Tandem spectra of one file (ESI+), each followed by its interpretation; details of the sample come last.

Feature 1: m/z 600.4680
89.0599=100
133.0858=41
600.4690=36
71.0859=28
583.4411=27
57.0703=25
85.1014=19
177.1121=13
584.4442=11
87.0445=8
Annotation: Neutral losses: H3N (ammonia) to 583.4411. Level 3: C30H62O10 | [M+NH4]+ | Polidocanol or isomer | C(COCCOCCO)OCCOCCOCCOCCOCCOCCOCCCCCCCCCCCC Chain, branch and double-bond positions are not determined. Eluted at 36.6 min.

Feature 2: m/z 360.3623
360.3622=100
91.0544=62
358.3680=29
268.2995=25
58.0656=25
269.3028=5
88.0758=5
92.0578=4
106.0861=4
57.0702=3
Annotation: [M]+ of C25H46N: Cetalkonium, CCCCCCCCCCCCCCCC[N+](C)(C)Cc1ccccc1, or an isomer much like it. Confidence 0.92. Eluted at 36.8 min.
Structure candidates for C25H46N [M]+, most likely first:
- Cetalkonium, CCCCCCCCCCCCCCCC[N+](C)(C)Cc1ccccc1: 92%
- not listed: 8%

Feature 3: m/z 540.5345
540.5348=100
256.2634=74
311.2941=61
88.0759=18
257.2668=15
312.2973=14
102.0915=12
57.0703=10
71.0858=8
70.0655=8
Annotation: Composition C34H70NO3+; not identified further. Confidence 0.98. Eluted at 37.0 min.
Structure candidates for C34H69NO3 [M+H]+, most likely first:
- 2-[dodecyl(2-hydroxyethyl)amino]ethyl octadecanoate, CCCCCCCCCCCCCCCCCC(=O)OCCN(CCO)CCCCCCCCCCCC: 14%
- not listed: 86%

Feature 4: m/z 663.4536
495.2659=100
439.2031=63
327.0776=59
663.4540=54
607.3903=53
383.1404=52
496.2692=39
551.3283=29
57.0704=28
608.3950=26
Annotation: Level 3: C42H63O4P | [M+H]+ | Tris(2,4-di-tert-butylphenyl)phosphate or isomer | CC(C)(C)c1ccc(OP(=O)(Oc2ccc(C(C)(C)C)cc2C(C)(C)C)Oc2ccc(C(C)(C)C)cc2C(C)(C)C)c(C(C)(C)C)c1. Eluted at 36.1 min.

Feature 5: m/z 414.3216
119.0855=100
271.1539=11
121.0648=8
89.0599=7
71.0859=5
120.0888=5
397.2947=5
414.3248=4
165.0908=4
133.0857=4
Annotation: Main product ions: 271.1539 C14H23O5+, 119.0855 C9H11+. Tentative composition C23H44NO5+. Confidence 0.81. Eluted at 36.4 min.

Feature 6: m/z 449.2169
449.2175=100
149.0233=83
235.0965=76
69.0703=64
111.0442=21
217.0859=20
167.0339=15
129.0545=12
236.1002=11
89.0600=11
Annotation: Peaks explained: 235.0965 C13H15O4+, 149.0233 C8H5O3+, 69.0703 C5H9+. Tentative composition C24H33O8+. Confidence 0.83. Eluted at 36.0 min.

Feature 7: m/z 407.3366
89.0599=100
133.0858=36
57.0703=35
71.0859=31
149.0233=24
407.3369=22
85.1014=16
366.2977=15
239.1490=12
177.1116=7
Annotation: Composition C22H47O6+; not identified further. Class: Organooxygen compounds. Confidence 1.00. Eluted at 36.6 min.

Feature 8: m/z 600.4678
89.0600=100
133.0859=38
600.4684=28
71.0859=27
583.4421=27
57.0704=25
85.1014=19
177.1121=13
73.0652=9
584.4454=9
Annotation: Level 2: Polidocanol | C30H62O10 | [M+NH4]+ | CCCCCCCCCCCCOCCOCCOCCOCCOCCOCCOCCOCCOCCO Branching and double-bond position are not determined by this spectrum. Eluted at 36.0 min.

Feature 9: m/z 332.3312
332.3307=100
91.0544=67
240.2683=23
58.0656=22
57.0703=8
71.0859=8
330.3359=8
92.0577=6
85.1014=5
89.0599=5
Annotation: [M]+ of C23H42N: Benzyl-dimethyl-tetradecylammonium, CCCCCCCCCCCCCC[N+](C)(C)Cc1ccccc1, or an isomer much like it. Confidence 0.93. Eluted at 36.5 min.
Structure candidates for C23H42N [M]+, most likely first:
- Benzyl-dimethyl-tetradecylammonium, CCCCCCCCCCCCCC[N+](C)(C)Cc1ccccc1: 93%
- not listed: 7%

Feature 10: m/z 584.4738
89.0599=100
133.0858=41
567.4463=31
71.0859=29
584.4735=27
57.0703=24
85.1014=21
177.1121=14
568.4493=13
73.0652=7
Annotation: Composition C30H66NO9+; not identified further. Confidence 1.00. Eluted at 36.5 min.

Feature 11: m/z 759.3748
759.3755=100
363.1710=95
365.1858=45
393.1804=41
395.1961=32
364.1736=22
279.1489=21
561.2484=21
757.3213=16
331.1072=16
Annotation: No annotation. Eluted at 36.4 min.

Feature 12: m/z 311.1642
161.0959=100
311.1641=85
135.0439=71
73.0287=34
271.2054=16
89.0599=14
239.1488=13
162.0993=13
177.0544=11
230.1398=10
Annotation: Fragments: 177.0544 C10H9O3+, 161.0959 C11H13O+, 135.0439 C8H7O2+, 73.0287 C3H5O2+. Best structure, with high confidence: Avobenzone, COc1ccc(C(=O)CC(=O)c2ccc(C(C)(C)C)cc2)cc1 (C20H22O3, [M+H]+). Class: Linear 1,3-diarylpropanoids. Confidence 0.95. Eluted at 36.7 min.
Structure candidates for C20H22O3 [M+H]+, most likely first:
- Avobenzone, COc1ccc(C(=O)CC(=O)c2ccc(C(C)(C)C)cc2)cc1: 95%
- not listed: 5%

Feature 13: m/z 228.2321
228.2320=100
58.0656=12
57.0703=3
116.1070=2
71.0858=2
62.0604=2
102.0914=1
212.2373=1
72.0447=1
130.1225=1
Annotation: Likely formula C14H29NO ([M+H]+, ion C14H30NO+). Confidence 0.84. Eluted at 36.2 min.

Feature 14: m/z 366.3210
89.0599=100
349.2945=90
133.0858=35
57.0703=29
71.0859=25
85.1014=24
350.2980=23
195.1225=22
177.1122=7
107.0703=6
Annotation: Likely formula C19H40O5 ([M+NH4]+, ion C19H44NO5+). Confidence 0.99. Eluted at 36.3 min.
Structure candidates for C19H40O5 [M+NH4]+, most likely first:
- 2-[2-[2-(2-undecoxyethoxy)ethoxy]ethoxy]ethanol, CCCCCCCCCCCOCCOCCOCCOCCO: 50%
- 2-[2-[2-[2-(9-methyldecoxy)ethoxy]ethoxy]ethoxy]ethanol, CC(C)CCCCCCCCOCCOCCOCCOCCO: 4%
- not listed: 46%

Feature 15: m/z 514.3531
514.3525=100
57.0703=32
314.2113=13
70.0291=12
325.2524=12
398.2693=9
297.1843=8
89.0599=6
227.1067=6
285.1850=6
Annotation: Tentative composition C31H48NO5+. Confidence 0.78. Eluted at 36.5 min.

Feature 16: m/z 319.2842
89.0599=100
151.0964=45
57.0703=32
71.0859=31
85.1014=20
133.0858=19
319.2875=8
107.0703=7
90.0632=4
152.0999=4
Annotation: Composition C18H39O4+; not identified further. Class: Organooxygen compounds. Confidence 1.00. Eluted at 36.7 min.

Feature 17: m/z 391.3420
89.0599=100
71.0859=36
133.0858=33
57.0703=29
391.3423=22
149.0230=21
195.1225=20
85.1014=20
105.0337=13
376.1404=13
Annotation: Composition C22H47O5+; not identified further. Class: Organooxygen compounds. Confidence 1.00. Eluted at 36.4 min.

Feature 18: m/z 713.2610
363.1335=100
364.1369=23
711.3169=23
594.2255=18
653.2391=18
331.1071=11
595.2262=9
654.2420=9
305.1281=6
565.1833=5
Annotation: Unassigned. Eluted at 36.8 min.

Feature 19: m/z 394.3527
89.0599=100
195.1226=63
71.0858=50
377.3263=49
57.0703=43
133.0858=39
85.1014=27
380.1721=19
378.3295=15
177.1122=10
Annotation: Likely formula C21H44O5 ([M+NH4]+, ion C21H48NO5+). Confidence 0.97. Eluted at 36.7 min.
Structure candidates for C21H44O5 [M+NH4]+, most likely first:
- 2-[2-[2-(2-tridecoxyethoxy)ethoxy]ethoxy]ethanol, CCCCCCCCCCCCCOCCOCCOCCOCCO: 30%
- 2-[2-[2-[2-(11-methyldodecoxy)ethoxy]ethoxy]ethoxy]ethanol, CC(C)CCCCCCCCCCOCCOCCOCCOCCO: 5%
- not listed: 65%

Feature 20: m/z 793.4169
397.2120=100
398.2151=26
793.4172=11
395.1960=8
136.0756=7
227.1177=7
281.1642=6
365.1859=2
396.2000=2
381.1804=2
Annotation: No annotation. Eluted at 36.2 min.

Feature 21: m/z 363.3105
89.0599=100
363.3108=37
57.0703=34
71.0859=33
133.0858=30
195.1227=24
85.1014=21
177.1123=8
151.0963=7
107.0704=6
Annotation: [M+H]+ of C20H42O5. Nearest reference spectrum 3,6,9,12-Tetraoxatetracosan-1-ol, CCCCCCCCCCCCOCCOCCOCCOCCO; the fit is partial, so an isomer is as likely. Branching and double-bond position are not determined by this spectrum. Eluted at 36.7 min.

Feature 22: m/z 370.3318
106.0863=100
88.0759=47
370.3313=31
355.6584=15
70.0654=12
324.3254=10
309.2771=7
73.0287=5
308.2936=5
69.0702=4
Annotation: Fragment formulas: 106.0863 C4H12NO2+, 88.0759 C4H10NO+, 73.0287 C3H5O2+, 70.0654 C4H8N+. [M+H]+ of C22H43NO3. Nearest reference: FA 18:1 amide of diethanolamine; the fit is partial. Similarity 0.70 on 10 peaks. Eluted at 36.8 min.

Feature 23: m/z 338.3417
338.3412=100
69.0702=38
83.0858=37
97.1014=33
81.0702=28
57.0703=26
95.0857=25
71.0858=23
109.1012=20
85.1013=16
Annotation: Main product ions: 97.1014 C7H13+, 83.0858 C6H11+, 69.0702 C5H9+. [M+H]+ of FA 22:1 amide, C22H43NO; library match, given at the level the spectrum supports. Double-bond position and branching are not determined. Eluted at 36.9 min.

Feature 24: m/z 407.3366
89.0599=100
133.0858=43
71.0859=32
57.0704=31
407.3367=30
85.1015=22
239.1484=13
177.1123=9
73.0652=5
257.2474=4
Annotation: Composition C22H47O6+; not identified further. Confidence 1.00. Eluted at 35.9 min.

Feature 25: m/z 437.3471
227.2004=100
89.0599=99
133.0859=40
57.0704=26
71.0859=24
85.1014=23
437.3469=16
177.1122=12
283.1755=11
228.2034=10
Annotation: Likely formula C23H48O7 ([M+H]+, ion C23H49O7+). Class: Organooxygen compounds. Confidence 0.95. Eluted at 36.3 min.
Structure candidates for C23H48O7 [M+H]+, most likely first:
- CCCCCCCCCCCOCCOCCOCCOCCOCCOCCO: 47%
- not listed: 53%

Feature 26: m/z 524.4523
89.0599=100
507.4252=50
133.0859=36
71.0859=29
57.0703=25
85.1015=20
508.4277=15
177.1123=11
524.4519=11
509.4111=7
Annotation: Main product ions: 507.4252 C28H59O7+, 85.1015 C6H13+, 71.0859 C5H11+, 57.0703 C4H9+. Likely formula C28H58O7 ([M+NH4]+, ion C28H62NO7+). Confidence 0.98. Eluted at 37.0 min.
Structure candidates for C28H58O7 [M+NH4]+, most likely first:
- CCCCCCCCCCCCCCCCOCCOCCOCCOCCOCCOCCO: 49%
- not listed: 51%

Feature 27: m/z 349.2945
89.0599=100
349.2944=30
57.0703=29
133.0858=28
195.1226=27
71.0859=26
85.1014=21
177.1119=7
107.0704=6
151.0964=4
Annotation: Fragment formulas: 195.1226 C8H19O5+, 151.0964 C6H15O4+, 107.0704 C4H11O3+, 85.1014 C6H13+, 71.0859 C5H11+, 57.0703 C4H9+. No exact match. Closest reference: 3,6,9,12-Tetraoxatetracosan-1-ol, CCCCCCCCCCCCOCCOCCOCCOCCO ([M+H]+ 363.3105), shifted by -14.0157 (-CH2). (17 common, 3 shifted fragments) So [M+H]+ of C19H40O5. Reads as one CH2 fewer (demethylated form or lower homolog). The link is tentative. Eluted at 36.2 min.

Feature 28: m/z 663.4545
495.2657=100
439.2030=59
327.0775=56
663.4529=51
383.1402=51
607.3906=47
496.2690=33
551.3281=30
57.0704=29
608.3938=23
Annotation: Fragments: 495.2657 C30H40O4P+, 439.2030 C26H32O4P+, 383.1402 C22H24O4P+, 327.0775 C18H16O4P+. Level 2: Tris(2,4-di-tert-butylphenyl)phosphate | C42H63O4P | [M+H]+ | CC(C)(C)c1ccc(OP(=O)(Oc2ccc(C(C)(C)C)cc2C(C)(C)C)Oc2ccc(C(C)(C)C)cc2C(C)(C)C)c(C(C)(C)C)c1 Stereochemistry is not determined. Eluted at 36.6 min.

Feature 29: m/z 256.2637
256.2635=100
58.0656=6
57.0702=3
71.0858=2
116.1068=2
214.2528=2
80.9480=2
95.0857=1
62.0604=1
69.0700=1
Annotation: Composition C16H34NO+; not identified further. Confidence 0.98. Eluted at 37.0 min.

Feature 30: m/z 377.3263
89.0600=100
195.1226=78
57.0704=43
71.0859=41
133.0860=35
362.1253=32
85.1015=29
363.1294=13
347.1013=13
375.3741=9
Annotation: Main product ions: 195.1226 C8H19O5+, 85.1015 C6H13+, 71.0859 C5H11+, 57.0704 C4H9+. Composition C21H45O5+; not identified further. Confidence 1.00. Eluted at 36.8 min.

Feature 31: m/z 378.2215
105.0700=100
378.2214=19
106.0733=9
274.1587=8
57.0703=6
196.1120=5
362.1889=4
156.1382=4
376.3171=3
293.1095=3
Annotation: Composition C28H28N+; not identified further. Confidence 0.98. Eluted at 37.1 min.

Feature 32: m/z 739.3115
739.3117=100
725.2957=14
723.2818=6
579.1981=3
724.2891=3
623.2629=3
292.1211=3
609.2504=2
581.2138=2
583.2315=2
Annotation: No annotation. Eluted at 37.0 min.

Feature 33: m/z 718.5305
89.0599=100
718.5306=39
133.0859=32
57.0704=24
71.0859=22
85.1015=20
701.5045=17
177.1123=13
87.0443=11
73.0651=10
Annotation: Main product ions: 133.0859 C6H13O3+, 89.0599 C4H9O2+. Likely formula C35H72O13 ([M+NH4]+, ion C35H76NO13+). Confidence 0.99. Eluted at 36.3 min.
Structure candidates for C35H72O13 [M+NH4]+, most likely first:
- CCCCCCCCCCCOCCOCCOCCOCCOCCOCCOCCOCCOCCOCCOCCOCCO: 48%
- not listed: 52%

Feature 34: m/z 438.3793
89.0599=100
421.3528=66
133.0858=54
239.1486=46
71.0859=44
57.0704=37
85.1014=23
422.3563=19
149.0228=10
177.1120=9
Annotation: Likely formula C23H48O6 ([M+NH4]+, ion C23H52NO6+). Confidence 0.97. Eluted at 36.7 min.
Structure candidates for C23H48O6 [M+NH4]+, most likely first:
- 2-[2-[2-[2-(2-tridecoxyethoxy)ethoxy]ethoxy]ethoxy]ethanol, CCCCCCCCCCCCCOCCOCCOCCOCCOCCO: 30%
- not listed: 70%

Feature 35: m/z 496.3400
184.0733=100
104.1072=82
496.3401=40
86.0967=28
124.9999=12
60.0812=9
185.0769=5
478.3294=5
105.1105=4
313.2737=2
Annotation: Fragment formulas: 478.3294 C24H49NO6P+, 184.0733 C5H15NO4P+, 124.9999 C2H6O4P+, 104.1072 C5H14NO+, 86.0967 C5H12N+, 60.0812 C3H10N+. Level 3: LPC 16:0 | C24H50NO7P | [M+H]+. The spectrum gives chain length, not branching or attachment site. Eluted at 36.1 min.

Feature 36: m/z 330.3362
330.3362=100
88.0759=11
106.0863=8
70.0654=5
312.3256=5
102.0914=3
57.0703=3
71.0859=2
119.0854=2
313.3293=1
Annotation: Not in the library, but it fragments like Lauryldiethanolamine (CCCCCCCCCCCCN(CCO)CCO) offset by +56.0626 = +C4H8. (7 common, 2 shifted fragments) Formula C20H43NO2, [M+H]+. Suggests C4H8 more (longer chain). The scaffold is a hypothesis. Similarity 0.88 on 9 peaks. Eluted at 36.2 min.

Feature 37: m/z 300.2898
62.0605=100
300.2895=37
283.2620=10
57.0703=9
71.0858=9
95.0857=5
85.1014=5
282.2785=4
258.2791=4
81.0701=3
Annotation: Fragment formulas: 283.2620 C18H35O2+, 95.0857 C7H11+, 85.1014 C6H13+, 71.0858 C5H11+, 62.0605 C2H8NO+, 57.0703 C4H9+. [M+H]+, C18H37NO2, CCCCCCCCCCCCCCCC(=O)NCCO, Palmitoylethanolamide [level 2] In shorthand, NAE 16:0. Chain, branch and double-bond positions are not determined. Eluted at 36.7 min.

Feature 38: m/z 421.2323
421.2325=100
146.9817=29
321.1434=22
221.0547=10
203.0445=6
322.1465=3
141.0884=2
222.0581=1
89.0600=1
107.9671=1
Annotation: Likely formula C18H39O7P ([M+Na]+, ion C18H39NaO7P+). Confidence 1.00. Eluted at 35.9 min.
Structure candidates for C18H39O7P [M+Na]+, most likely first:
- Tri(butoxyethyl)phosphate, CCCCOCCOP(=O)(OCCOCCCC)OCCOCCCC: 17%
- not listed: 83%

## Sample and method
Source: Mitragyna speciosa
Instrument: Q Exactive Plus
Method: positive mode, Q Exactive Plus
Material: leaf
Strain: red vein
Study: Mitragyna speciosa alkaloid fraction from MeOH crude extract
Tags: Natural Product
Repository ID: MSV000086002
